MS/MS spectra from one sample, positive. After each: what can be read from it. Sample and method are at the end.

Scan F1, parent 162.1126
  82.0653   5 C5H8N+ loss of C2H8O3
  84.0810   14 C5H10N+ loss of C2H6O3
  84.9599   18
  85.0649   2
  88.0758   2
  94.0652   3
  95.0492   3
  102.0550   3
  102.9703   3
  112.0757   22 C6H10NO+ loss of CH6O2
  113.0598   4 C6H9O2+ loss of CH7NO
  120.9809   2
  130.0864   100 C6H12NO2+ loss of CH4O
  143.9969   3
  144.1019   2
  162.1127   19 precursor
Result: The ion is C7H16NO3+. Eluted at 0.9 min.

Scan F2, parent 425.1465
  109.0647   16 C7H9O+
  187.1114   14 C13H15O+
  197.0962   14
  201.0913   14
  211.1117   16
  213.0913   18
  241.0860   15
  255.1019   17
  259.0975   16 C16H11N4+
  273.1135   17
  283.0969   15
  301.1092   24
  315.1249   19 C16H16FN4O2+
  319.1232   15 C18H14FN5+•
  329.1056   20 C16H14FN4O3+ loss of C3H4N4
  333.1021   15
  343.1190   19
  347.1211   21
  361.1336   29 C18H14FN8+ loss of CH2O2 + H2O
  365.1338   16
  375.1165   23
  379.1469   20
  389.1279   35 C19H14FN8O+ loss of 2 H2O
  393.1271   28
  407.1385   60 C19H16FN8O2+ loss of H2O
  407.1819   15
  408.1338   15
  425.1465   100 precursor
Result: Ion C19H18FN8O3+; neutral C19H17FN8O3, RDBE 15; structure open. Eluted at 2.8 min.

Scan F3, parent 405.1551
  95.0490   11 C6H7O+
  107.0856   10 C8H11+
  109.0650   11 C7H9O+
  119.0855   11 C9H11+
  143.0854   9 C11H11+
  157.1008   10 C12H13+
  159.0802   10 C11H11O+
  173.0962   11 C12H13O+
  239.1074   10 C16H15O2+
  241.1229   10 C16H17O2+
  253.1219   16 C17H17O2+
  267.1052   10
  267.1383   12 C18H19O2+
  281.1167   13 C18H17O3+
  285.1130   10 C17H17O4+
  295.1315   10
  299.1281   16 C18H19O4+
  313.1449   12
  327.1232   14 C19H19O5+ loss of C2H6O3
  341.1381   13 C20H21O5+ loss of CH2O2 + H2O
  359.1497   17 C20H23O6+ loss of CH2O2
  369.1279   10
  369.1760   10
  373.1348   14
  373.1801   10
  387.1441   26 C21H23O7+ loss of H2O
  387.1855   11
  405.1568   100 precursor
Result: The ion is C21H25O8+. Eluted at 3.6 min.

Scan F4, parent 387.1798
  95.0491   14 C6H7O+
  95.0857   13 C7H11+
  105.0698   13 C8H9+
  107.0857   15 C8H11+
  109.0648   15 C7H9O+
  119.0859   19 C9H11+
  145.1016   16 C11H13+
  157.1014   14 C12H13+
  159.0807   13 C11H11O+
  161.0962   14 C11H13O+
  167.0704   21 C9H11O3+
  169.0862   14 C9H13O3+
  173.0967   16 C12H13O+
  175.0750   19 C11H11O2+
  189.0910   18 C12H13O2+
  191.1071   13 C12H15O2+
  203.1066   16 C13H15O2+
  207.1019   13 C12H15O3+
  217.0858   16 C13H13O3+
  217.1224   13 C14H17O2+
  231.1024   19 C14H15O3+
  277.1084   14
  292.1264   13
  309.1439   14
  327.1561   15
  341.1778   19
  369.1688   23 C22H25O5+ loss of H2O
  387.1808   100 precursor
Result: The ion is C22H27O6+. Eluted at 4.7 min.

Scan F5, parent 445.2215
  81.0701   78 C6H9+
  93.0701   71 C7H9+
  95.0855   87 C7H11+
  97.0649   68 C6H9O+
  105.0701   68 C8H9+
  107.0856   69 C8H11+
  109.1013   73 C8H13+
  119.0858   100 C9H11+
  121.1014   87 C9H13+
  133.1010   88 C10H13+
  135.0805   68 C9H11O+
  145.1010   76 C11H13+
  147.0803   81 C10H11O+
  157.1012   74 C12H13+
  159.1167   69 C12H15+
  161.0963   71 C11H13O+
  171.1165   78 C13H15+
  173.0961   72 C12H13O+
  183.1171   65 C14H15+
  189.0909   63 C12H13O2+
  215.1069   70 C14H15O2+
  229.1224   63 C15H17O2+
  243.1018   64 C15H15O3+
  325.1804   65 C21H25O3+
  367.1894   68 C23H27O4+ loss of C2H6O3
  385.2015   68 C23H29O5+ loss of C2H4O2
  413.1962   69 C24H29O6+ loss of CH4O
  427.2121   94 C25H31O6+ loss of H2O
Result: The ion is C25H33O7+. Eluted at 5.4 min.

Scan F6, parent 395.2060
  81.0700   52 C6H9+
  95.0857   53 C7H11+
  107.0854   65 C8H11+
  109.0650   61 C7H9O+
  109.1012   53 C8H13+
  119.0855   67 C9H11+
  121.1014   52 C9H13+
  123.0806   55 C8H11O+
  133.1011   60 C10H13+
  145.1017   66 C11H13+
  157.1015   56 C12H13+
  159.1168   67 C12H15+
  171.1167   65 C13H15+
  173.0960   55 C12H13O+
  187.1117   52 C13H15O+
  197.1327   54 C15H17+
  215.1073   58 C14H15O2+
  225.1276   55
  229.1225   62 C15H17O2+
  243.1386   60 C16H19O2+
  257.1547   81 C17H21O2+
  285.1485   100 C18H21O3+
  299.1642   74 C19H23O3+ loss of C2H8O4
  303.1588   64 C18H23O4+ loss of C3H8O3
  317.1750   83 C19H25O4+ loss of C2H6O3
  345.1701   68 C20H25O5+ loss of CH6O2
  363.1808   52 C20H27O6+ loss of CH4O
  377.2007   58
Result: The ion is C21H31O7+. Eluted at 5.6 min.

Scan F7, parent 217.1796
  79.0544   10 C6H7+
  81.0700   26 C6H9+
  83.0493   5 C5H7O+
  83.0856   5 C6H11+
  93.0699   24 C7H9+
  95.0855   15 C7H11+
  97.0648   14 C6H9O+
  97.1012   19 C7H13+
  105.0699   5 C8H9+
  107.0855   12 C8H11+
  111.1168   75 C8H15+
  119.0855   6 C9H11+ loss of C3H14O3
  121.1012   83 C9H13+ loss of C3H12O3
  125.0962   5
  131.0856   14
  139.1117   100 C9H15O+ loss of C3H10O2
  143.0858   4
  149.0961   17
  157.1011   9
  167.1066   5
  171.1168   10
  171.1382   6 C10H19O2+ loss of C2H6O
  175.1118   5
  185.1165   4
  189.1272   4
  199.1119   5
  199.1484   5
  203.1274   6
Result: Ion C12H25O3+, likely [M+H]+ of C12H24O3; structure open. Eluted at 5.7 min.

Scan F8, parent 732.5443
  99.0805   6 C6H11O+
  101.0963   6 C6H13O+
  115.0753   19 C6H11O2+
  117.0911   100 C6H13O2+
  175.1328   33 C9H19O3+
  233.1747   16 C12H25O4+
  258.2790   21 C16H36NO+
  303.3563   5
  651.7928   4
  725.2153   4
Result: The ion is C36H78NO13+. Eluted at 5.7 min.

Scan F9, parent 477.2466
  81.0701   10 C6H9+
  93.0700   15 C7H9+
  95.0854   21 C7H11+
  97.0648   21 C6H9O+
  105.0699   13 C8H9+
  107.0854   18 C8H11+
  109.0649   16 C7H9O+
  109.1013   13 C8H13+
  119.0854   22 C9H11+
  121.1015   19 C9H13+
  123.0806   11 C8H11O+
  125.0597   12 C7H9O2+
  131.0854   13 C10H11+
  133.1013   20 C10H13+
  135.0807   13 C9H11O+
  145.1010   12 C11H13+
  147.1167   10 C11H15+
  159.0807   11 C11H11O+
  159.1172   14 C12H15+
  161.0963   12 C11H13O+
  183.1175   11 C14H15+
  185.0965   13 C13H13O+
  187.1121   10 C13H15O+
  203.1068   10 C13H15O2+
  225.1277   12 C16H17O+
  279.1399   10
  427.2115   13 C25H31O6+ loss of CH6O2
  477.2469   100 precursor
Result: Tentative composition C26H37O8+. Eluted at 5.7 min.

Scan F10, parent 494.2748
  81.0701   18 C6H9+
  93.0699   13 C7H9+
  95.0857   21 C7H11+
  97.1012   21 C7H13+
  105.0697   13 C8H9+
  107.0856   22 C8H11+
  109.1013   45 C8H13+
  111.0804   13 C7H11O+
  119.0857   12 C9H11+
  121.1016   14 C9H13+
  123.0806   14 C8H11O+
  125.0962   25 C8H13O+
  133.1014   16 C10H13+
  135.0806   23 C9H11O+
  137.0964   11 C9H13O+
  145.1016   12 C11H13+
  147.1169   13 C11H15+
  149.0963   16 C10H13O+
  153.0911   17 C9H13O2+
  157.1015   14 C12H13+
  161.0963   13 C11H13O+
  189.0910   13 C12H13O2+
  203.1281   22 C10H19O4+
  385.2013   14 C23H29O5+
  399.2149   11
  413.2535   100 C22H37O7+ loss of C4H3NO
  445.2211   20 C25H33O7+ loss of CH7NO
  477.2480   18 C26H37O8+ loss of NH3
Result: Ion C26H40NO8+, likely [M+NH4]+ of C26H36O8; structure open. Eluted at 5.8 min.

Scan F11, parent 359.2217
  81.0701   17 C6H9+
  93.0697   11 C7H9+
  95.0854   20 C7H11+
  107.0855   16 C8H11+
  109.1012   12 C8H13+
  119.0856   13 C9H11+
  121.1010   13 C9H13+
  133.1013   11 C10H13+
  145.1014   16 C11H13+
  147.1169   12 C11H15+
  159.1171   12 C12H15+
  161.0963   11 C11H13O+
  171.1172   13 C13H15+
  183.1172   13 C14H15+
  185.1326   11 C14H17+
  197.1322   18 C15H17+
  225.1275   12 C16H17O+
  225.1637   11 C17H21+
  239.1431   13 C17H19O+
  267.1738   14 C19H23O+ loss of C3H8O3
  281.1534   11 C19H21O2+ loss of C3H10O2
  281.1890   13 C20H25O+ loss of C2H6O3
  285.1849   12 C19H25O2+ loss of C3H6O2
  299.1641   15 C19H23O3+ loss of C3H8O
  299.2003   18 C20H27O2+ loss of C2H4O2
  327.1953   22 C21H27O3+ loss of CH4O
  341.2111   13 C22H29O3+ loss of H2O
  359.2209   100 precursor
Result: The ion is C22H31O4+. Eluted at 6.0 min.

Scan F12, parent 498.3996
  81.0701   12 C6H9+
  93.0697   14 C7H9+
  95.0855   13 C7H11+
  101.0962   12 C6H13O+
  104.1071   17
  105.0701   19 C8H9+
  107.0856   15 C8H11+
  109.0650   11 C7H9O+
  109.1011   20 C8H13+
  111.0801   9 C7H11O+
  115.0757   12 C6H11O2+
  115.1117   75 C7H15O+
  117.0911   50 C6H13O2+
  119.0857   15 C9H11+
  121.1016   13 C9H13+
  133.1012   13 C10H13+
  135.0803   11 C9H11O+
  135.1165   15 C10H15+
  157.1012   10 C12H13+
  173.1537   100 C10H21O2+
  175.1332   13 C9H19O3+
  184.0732   19 C9H12O4+•
  185.0774   11
  189.0907   11 C12H13O2+
  231.1951   12 C13H27O3+
  236.1489   13 C10H22NO5+
  241.1218   9
  449.2526   10
Result: Ion C25H56NO8+, likely [M+NH4]+ of C25H52O8; structure open. Eluted at 6.0 min.
Structure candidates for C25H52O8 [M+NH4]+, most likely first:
- CCCCOCC(C)OCC(C)OCC(C)OCC(C)OCC(C)OCC(C)OCC(C)O, p=0.29
- CC(C)COC(C)COC(C)COC(C)COC(C)COC(C)COC(C)COC(C)CO, p=0.05
- CCCCOC(C)COC(C)COC(C)COC(C)COC(C)COC(C)COC(C)CO, p=0.04
- other, p=0.62

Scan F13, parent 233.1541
  91.0541   3
  93.0700   3
  95.0855   5 C7H11+
  107.0854   4 C8H11+
  109.0285   90 C6H5O2+
  109.1011   4 C8H13+
  111.0440   4
  119.0856   3
  121.1012   4 C9H13+
  123.0806   4
  123.1168   5 C9H15+
  131.0856   4
  135.1169   3
  145.1010   7 C11H13+ loss of C4H8O2
  147.1170   3
  151.1116   5 C10H15O+ loss of C5H6O
  159.1170   7 C12H15+ loss of C3H6O2
  173.0959   5 C12H13O+ loss of C3H8O
  173.1324   11 C13H17+ loss of C2H4O2
  175.1483   3
  177.0905   4 C11H13O2+ loss of C4H8
  177.1273   6 C12H17O+ loss of C3H4O
  191.1427   9 C13H19O+ loss of C2H2O
  201.0911   3
  201.1272   4 C14H17O+ loss of CH4O
  215.1437   3
  215.1798   3
  233.1536   100 precursor
Result: The ion is C15H21O2+. Eluted at 6.0 min.

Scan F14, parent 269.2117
  79.0544   3
  81.0699   3
  95.0855   5 C7H11+
  97.0650   4
  107.0852   4 C8H11+
  109.1012   3
  111.0440   5 C6H7O2+
  121.1011   6 C9H13+
  123.1169   2
  125.0597   85 C7H9O2+
  135.1168   8 C10H15+
  139.1117   3
  153.1275   16 C10H17O+
  167.1067   5 C10H15O2+
  181.1222   66 C11H17O2+ loss of C5H12O
  191.1790   2
  209.1900   42 C14H25O+ loss of C2H4O2
  228.2324   9
  237.1849   100 C15H25O2+ loss of CH4O
Result: The ion is C16H29O3+. Eluted at 6.1 min.

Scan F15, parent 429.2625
  81.0700   12 C6H9+
  95.0856   14 C7H11+
  105.0701   10 C8H9+
  107.0858   10 C8H11+
  109.1013   20 C8H13+
  119.0857   11 C9H11+
  121.1012   18 C9H13+
  123.1167   13 C9H15+
  133.1012   22 C10H13+
  147.0809   12 C10H11O+
  147.1171   14 C11H15+
  159.1166   18 C12H15+
  171.1169   11 C13H15+
  185.1317   12 C14H17+
  199.1110   11 C14H15O+
  211.1493   11
  213.1644   11 C16H21+
  227.1435   13 C16H19O+
  241.1574   11
  269.1534   12 C18H21O2+
  333.2233   15
  361.2163   10 C25H29O2+ loss of CH8O3
  365.2449   14
  379.2264   42 C25H31O3+ loss of CH6O2
  393.2430   11 C26H33O3+ loss of 2 H2O
  397.2371   15 C25H33O4+ loss of CH4O
  411.2524   61 C26H35O4+ loss of H2O
  429.2622   100 precursor
Result: The ion is C26H37O5+. Eluted at 6.3 min.

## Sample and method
Source given for the study: environmental samples
MS platform: Q Exactive
Preparation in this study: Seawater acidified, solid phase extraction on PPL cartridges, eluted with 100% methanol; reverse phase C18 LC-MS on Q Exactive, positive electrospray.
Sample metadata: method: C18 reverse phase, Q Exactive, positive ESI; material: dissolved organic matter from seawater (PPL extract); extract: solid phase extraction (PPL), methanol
Title: Lab ETNP 2017 and 2018
Tags: DOM, marine metabolomes
Accession: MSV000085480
